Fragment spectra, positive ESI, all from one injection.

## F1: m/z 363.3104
57.0706 | 0.09 "C4H9+"
71.0863 | 0.06 "C5H11+"
89.0603 | 1.00
90.9771 | 0.46
107.0705 | 0.08 "C4H11O3+"
133.0863 | 0.31
151.0972 | 0.07 "C6H15O4+"
158.9643 | 0.15
195.1229 | 0.17 "C8H19O5+"
303.3171 | 0.07
Assignment: Likely formula C20H42O5 ([M+H]+, ion C20H43O5+). Class: Organooxygen compounds. Observed at 10.4 min.
Structure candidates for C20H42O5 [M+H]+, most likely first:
  30% 3,6,9,12-Tetraoxatetracosan-1-ol, CCCCCCCCCCCCOCCOCCOCCOCCO
  3% 2-[2-[2-[2-(3-methylundecoxy)ethoxy]ethoxy]ethoxy]ethanol, CCCCCCCCC(C)CCOCCOCCOCCOCCO
  3% 2-[2-[2-(2-dodecan-2-yloxyethoxy)ethoxy]ethoxy]ethanol, CCCCCCCCCCC(C)OCCOCCOCCOCCO
  64% other

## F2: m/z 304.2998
57.0705 | 0.05 "C4H9+"
58.0659 | 0.04 "C3H8N+"
62.9823 | 0.01
71.0862 | 0.03 "C5H11+"
80.0501 | 0.37 "C5H6N+"
85.1016 | 0.02 "C6H13+"
91.0547 | 0.10 "C7H7+"
129.9875 | 0.01
212.2376 | 0.05 "C14H30N+"
304.2998 | 1.00 "C21H38N+ (precursor)"
Assignment: Ion formula C21H38N+; adduct and structure open. Class: Pyridines and derivatives. Observed at 10.5 min.

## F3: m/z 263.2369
67.0549 | 0.66 "C5H7+"
81.0704 | 1.00 "C6H9+"
93.0703 | 0.20 "C7H9+"
95.0860 | 0.94 "C7H11+"
109.1015 | 0.58 "C8H13+"
121.1015 | 0.21 "C9H13+"
123.1171 | 0.24 "C9H15+"
133.1013 | 0.21 "C10H13+"
245.2262 | 0.35 "C18H29+"
263.2368 | 0.65 "C18H31O+ (precursor)"
Assignment: Ion formula C18H31O+; adduct and structure open. Class: Fatty Acyls. Observed at 10.6 min.

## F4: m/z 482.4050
57.0706 | 0.10 "C4H9+"
71.0860 | 0.06 "C5H11+"
74.0970 | 0.21
85.1017 | 0.05 "C6H13+"
89.0602 | 1.00
133.0860 | 0.47
177.1124 | 0.13
283.1754 | 0.09 "C12H27O7+"
300.3563 | 0.03
303.3353 | 0.04
Assignment: Ion formula C25H56NO7+; adduct and structure open. Observed at 10.7 min.

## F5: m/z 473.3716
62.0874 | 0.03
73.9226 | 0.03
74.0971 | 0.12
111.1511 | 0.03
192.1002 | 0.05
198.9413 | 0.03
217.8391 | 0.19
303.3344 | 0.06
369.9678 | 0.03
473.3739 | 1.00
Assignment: No confident match or formula. Observed at 10.7 min.

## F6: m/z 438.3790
57.0707 | 0.11 "C4H9+"
71.0862 | 0.15 "C5H11+"
74.0971 | 0.18
85.1018 | 0.10 "C6H13+"
89.0603 | 1.00
133.0861 | 0.49
151.0968 | 0.05 "C6H15O4+"
177.1121 | 0.08
224.1783 | 0.06
239.1487 | 0.18
Assignment: Likely formula C23H48O6 ([M+NH4]+, ion C23H52NO6+). Class: Organooxygen compounds. Observed at 10.7 min.
Structure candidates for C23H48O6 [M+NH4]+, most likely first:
  19% 2-[2-[2-[2-(2-tridecoxyethoxy)ethoxy]ethoxy]ethoxy]ethanol, CCCCCCCCCCCCCOCCOCCOCCOCCOCCO
  13% CCCCCCCCCCCC(C)OCCOCCOCCOCCOCCO (in silico)
  68% other

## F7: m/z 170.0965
66.9924 | 0.01
92.0499 | 0.12 "C6H6N+"
93.0579 | 0.12 "C6H7N+•"
114.1283 | 0.04
170.0966 | 1.00 "C12H12N+ (precursor)"
Assignment: Ion formula C12H12N+; adduct and structure open. Class: Benzene and substituted derivatives. Observed at 10.8 min.

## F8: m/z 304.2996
57.0707 | 0.07 "C4H9+"
58.0657 | 0.04 "C3H8N+"
62.9822 | 0.02
71.0860 | 0.03 "C5H11+"
80.0501 | 0.33 "C5H6N+"
85.1014 | 0.02 "C6H13+"
91.0547 | 0.14 "C7H7+"
129.9875 | 0.04
212.2365 | 0.05
304.2999 | 1.00 "C21H38N+ (precursor)"
Assignment: [M]+ of C21H38N: Cetylpyridinium, CCCCCCCCCCCCCCCC[n+]1ccccc1, or an isomer much like it. Class: Pyridines and derivatives. Observed at 10.8 min.
Structure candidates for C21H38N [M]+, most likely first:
  92% Cetylpyridinium, CCCCCCCCCCCCCCCC[n+]1ccccc1
  8% other

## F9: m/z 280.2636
55.0549 | 0.35 "C4H7+"
67.0549 | 0.52 "C5H7+"
69.0705 | 0.75 "C5H9+"
81.0705 | 0.93 "C6H9+"
83.0861 | 0.66 "C6H11+"
95.0860 | 1.00 "C7H11+"
97.1016 | 0.45 "C7H13+"
109.1015 | 0.66 "C8H13+"
245.2265 | 0.41 "C18H29+"
263.2370 | 0.36 "C18H31O+"
Assignment: Ion formula C18H34NO+; adduct and structure open. Class: Fatty Acyls. May be an in-source fragment. Observed at 10.8 min.

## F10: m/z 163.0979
54.0346 | 0.68 "C3H4N+"
81.0453 | 0.76 "C4H5N2+"
81.0706 | 0.07 "C6H9+"
82.0532 | 0.07
95.0608 | 0.12 "C5H7N2+"
107.0861 | 0.08
122.0715 | 1.00 "C6H8N3+"
123.0799 | 0.07
136.0871 | 0.34 "C7H10N3+"
163.0980 | 0.77 "C8H11N4+ (precursor)"
Assignment: Ion formula C8H11N4+; adduct and structure open. Observed at 11.0 min.

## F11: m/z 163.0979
54.0346 | 0.54 "C3H4N+"
81.0453 | 0.63 "C4H5N2+"
82.0530 | 0.08
95.0608 | 0.14 "C5H7N2+"
97.0761 | 0.03
122.0715 | 0.99 "C6H8N3+"
123.0797 | 0.09
136.0870 | 0.39 "C7H10N3+"
140.0817 | 0.06
163.0979 | 1.00 "C8H11N4+ (precursor)"
Assignment: Ion formula C8H11N4+; adduct and structure open. Observed at 11.0 min.

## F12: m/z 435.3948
56.0502 | 0.07 "C3H6N+"
57.0707 | 0.05 "C4H9+"
69.0706 | 0.05 "C5H9+"
74.0969 | 0.17 "C4H12N+"
81.0702 | 0.04 "C6H9+"
89.0597 | 0.05
109.1015 | 0.09 "C8H13+"
137.0965 | 0.04 "C9H13O+"
154.1227 | 1.00 "C9H16NO+"
171.1494 | 0.55 "C9H19N2O+"
Assignment: Ion formula C27H51N2O2+; adduct and structure open. Observed at 11.1 min.

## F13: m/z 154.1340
56.0501 | 0.03
57.0454 | 0.32 "C2H5N2+"
57.0706 | 0.21 "C4H9+"
72.0449 | 0.03
81.0451 | 0.08 "C4H5N2+"
98.0717 | 1.00 "C4H8N3+"
98.0967 | 0.07 "C6H12N+"
112.0874 | 0.04 "C5H10N3+"
136.0867 | 0.02
154.1321 | 0.06
Assignment: Likely formula C8H15N3 ([M+H]+, ion C8H16N3+). Observed at 11.1 min.

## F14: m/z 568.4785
57.0706 | 0.48 "C4H9+"
59.0498 | 0.10 "C3H7O+"
71.0860 | 0.38 "C5H11+"
74.0971 | 1.00
85.1016 | 0.32 "C6H13+"
87.0444 | 0.07 "C4H7O2+"
89.0602 | 0.21
169.1949 | 0.08 "C12H25+"
216.9194 | 0.32
303.3285 | 0.11
Assignment: Ion formula C30H66NO8+; adduct and structure open. Class: Organooxygen compounds. Observed at 11.1 min.

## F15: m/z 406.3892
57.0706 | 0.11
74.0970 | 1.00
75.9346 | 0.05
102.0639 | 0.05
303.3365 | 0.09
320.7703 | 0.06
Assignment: Not annotated. Observed at 11.1 min.

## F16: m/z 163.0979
54.0345 | 0.60 "C3H4N+"
81.0453 | 0.65 "C4H5N2+"
82.0530 | 0.09
95.0608 | 0.14 "C5H7N2+"
122.0715 | 1.00 "C6H8N3+"
123.0788 | 0.11 "C6H9N3+•"
136.0871 | 0.49 "C7H10N3+"
140.0823 | 0.07
146.0705 | 0.03
163.0979 | 0.94 "C8H11N4+ (precursor)"
Assignment: Ion formula C8H11N4+; adduct and structure open. Observed at 11.1 min.

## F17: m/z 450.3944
74.0971 | 0.45 "C4H12N+"
81.0705 | 0.08 "C6H9+"
93.0704 | 1.00 "C7H9+"
105.0702 | 0.07 "C8H9+"
107.0859 | 0.15 "C8H11+"
111.0805 | 0.06 "C7H11O+"
123.1172 | 0.07 "C9H15+"
133.1013 | 0.76 "C10H13+"
151.1119 | 0.50 "C10H15O+"
169.1225 | 0.08 "C10H17O2+"
Assignment: Ion formula C28H52NO3+; adduct and structure open. Observed at 11.2 min.

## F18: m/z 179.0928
56.0138 | 0.18 "C2H2NO+"
68.0502 | 0.07 "C4H6N+"
95.0609 | 0.29 "C5H7N2+"
97.0402 | 0.13 "C4H5N2O+"
110.0715 | 0.04 "C5H8N3+"
120.0561 | 0.05 "C6H6N3+"
137.0823 | 1.00 "C6H9N4+"
161.0824 | 0.02
179.0927 | 0.17 "C8H11N4O+ (precursor)"
Assignment: Ion formula C8H11N4O+; adduct and structure open. Observed at 11.2 min.

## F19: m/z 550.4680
57.0705 | 0.10 "C4H9+"
74.0971 | 1.00 "C4H12N+"
75.1003 | 0.04
153.0916 | 0.04 "C9H13O2+"
195.1017 | 0.06 "C11H15O3+"
217.1423 | 0.27
281.1808 | 0.04
303.3380 | 0.07
366.0112 | 0.04
470.3588 | 0.05
Assignment: Ion formula C30H64NO7+; adduct and structure open. Another ion of the same compound would help confirm this. Observed at 11.2 min.

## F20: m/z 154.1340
56.0503 | 0.03
57.0454 | 0.34 "C2H5N2+"
57.0706 | 0.21 "C4H9+"
71.0610 | 0.03
72.0452 | 0.02
81.0452 | 0.09 "C4H5N2+"
98.0717 | 1.00 "C4H8N3+"
98.0966 | 0.05 "C6H12N+"
112.0872 | 0.03
154.1321 | 0.05
Assignment: Likely formula C8H15N3 ([M+H]+, ion C8H16N3+). Observed at 11.2 min.

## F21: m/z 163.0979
54.0346 | 0.77 "C3H4N+"
81.0453 | 0.72 "C4H5N2+"
82.0533 | 0.10
95.0610 | 0.12 "C5H7N2+"
97.0767 | 0.05 "C5H9N2+"
122.0716 | 1.00 "C6H8N3+"
123.0794 | 0.08
136.0871 | 0.41 "C7H10N3+"
140.0817 | 0.06
163.0980 | 0.91 "C8H11N4+ (precursor)"
Assignment: Ion formula C8H11N4+; adduct and structure open. Observed at 11.2 min.

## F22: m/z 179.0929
56.0138 | 0.18 "C2H2NO+"
68.0501 | 0.05 "C4H6N+"
95.0608 | 0.32 "C5H7N2+"
97.0402 | 0.15 "C4H5N2O+"
110.0716 | 0.04
120.0558 | 0.04
137.0823 | 1.00 "C6H9N4+"
156.0264 | 0.03
161.0822 | 0.03
179.0924 | 0.21 "C8H11N4O+ (precursor)"
Assignment: Ion formula C8H11N4O+; adduct and structure open. Observed at 11.3 min.

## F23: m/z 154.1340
56.0501 | 0.06 "C3H6N+"
57.0454 | 0.34 "C2H5N2+"
57.0706 | 0.21 "C4H9+"
72.0448 | 0.03
81.0453 | 0.07 "C4H5N2+"
98.0717 | 1.00 "C4H8N3+"
98.0966 | 0.06 "C6H12N+"
112.0869 | 0.04
154.1343 | 0.06 "C8H16N3+ (precursor)"
Assignment: Likely formula C8H15N3 ([M+H]+, ion C8H16N3+). Observed at 11.3 min.

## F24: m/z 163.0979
54.0346 | 0.66 "C3H4N+"
81.0453 | 0.68 "C4H5N2+"
82.0530 | 0.07
95.0610 | 0.12 "C5H7N2+"
97.0765 | 0.03
122.0716 | 1.00 "C6H8N3+"
123.0794 | 0.07
136.0871 | 0.41 "C7H10N3+"
140.0818 | 0.09
163.0979 | 0.84 "C8H11N4+ (precursor)"
Assignment: Ion formula C8H11N4+; adduct and structure open. Observed at 11.4 min.

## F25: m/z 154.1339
57.0455 | 0.35 "C2H5N2+"
57.0706 | 0.23 "C4H9+"
71.0611 | 0.02
72.0451 | 0.03
81.0453 | 0.09 "C4H5N2+"
98.0717 | 1.00 "C4H8N3+"
98.0964 | 0.04
112.0871 | 0.03
154.1322 | 0.05
Assignment: Likely formula C8H15N3 ([M+H]+, ion C8H16N3+). Observed at 11.4 min.

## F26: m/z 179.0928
56.0138 | 0.23 "C2H2NO+"
68.0501 | 0.04 "C4H6N+"
95.0609 | 0.20 "C5H7N2+"
97.0402 | 0.20 "C4H5N2O+"
110.0716 | 0.03
120.0558 | 0.04 "C6H6N3+"
137.0823 | 1.00 "C6H9N4+"
138.0662 | 0.04 "C6H8N3O+"
161.0822 | 0.04 "C8H9N4+"
179.0930 | 0.22 "C8H11N4O+ (precursor)"
Assignment: Ion formula probably C8H11N4O+. Observed at 11.5 min.

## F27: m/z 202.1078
73.0290 | 1.00 "C3H5O2+"
84.0814 | 0.03
120.0557 | 0.03
130.0865 | 0.47 "C6H12NO2+"
156.1022 | 0.02
161.0822 | 0.15 "C7H13O4+"
202.1076 | 0.48 "C9H16NO4+ (precursor)"
Assignment: Ion formula C9H16NO4+; adduct and structure open. Class: Carboxylic acids and derivatives. Observed at 11.5 min.

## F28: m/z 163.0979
54.0346 | 0.61 "C3H4N+"
81.0453 | 0.60 "C4H5N2+"
82.0531 | 0.09
95.0607 | 0.11 "C5H7N2+"
97.0765 | 0.04
122.0716 | 1.00 "C6H8N3+"
123.0794 | 0.10 "C6H9N3+•"
136.0871 | 0.46 "C7H10N3+"
140.0818 | 0.06
163.0979 | 0.98 "C8H11N4+ (precursor)"
Assignment: Ion formula C8H11N4+; adduct and structure open. Observed at 11.5 min.

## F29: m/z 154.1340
56.0504 | 0.03
57.0454 | 0.35 "C2H5N2+"
57.0706 | 0.23 "C4H9+"
71.0609 | 0.02
72.0450 | 0.03
81.0453 | 0.08 "C4H5N2+"
98.0717 | 1.00 "C4H8N3+"
98.0965 | 0.05 "C6H12N+"
112.0873 | 0.02
154.1341 | 0.05 "C8H16N3+ (precursor)"
Assignment: Likely formula C8H15N3 ([M+H]+, ion C8H16N3+). Observed at 11.6 min.

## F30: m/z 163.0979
54.0345 | 0.57 "C3H4N+"
81.0453 | 0.60 "C4H5N2+"
82.0530 | 0.06
95.0609 | 0.12 "C5H7N2+"
122.0715 | 1.00 "C6H8N3+"
123.0794 | 0.06
136.0870 | 0.41 "C7H10N3+"
140.0816 | 0.06
146.0706 | 0.03
163.0979 | 0.86 "C8H11N4+ (precursor)"
Assignment: Ion formula C8H11N4+; adduct and structure open. Observed at 11.6 min.

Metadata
Mass spectrometer: Q Exactive HF
Sample metadata: run type: blank; method: LC-MS/MS positive mode, Q Exactive HF
Project: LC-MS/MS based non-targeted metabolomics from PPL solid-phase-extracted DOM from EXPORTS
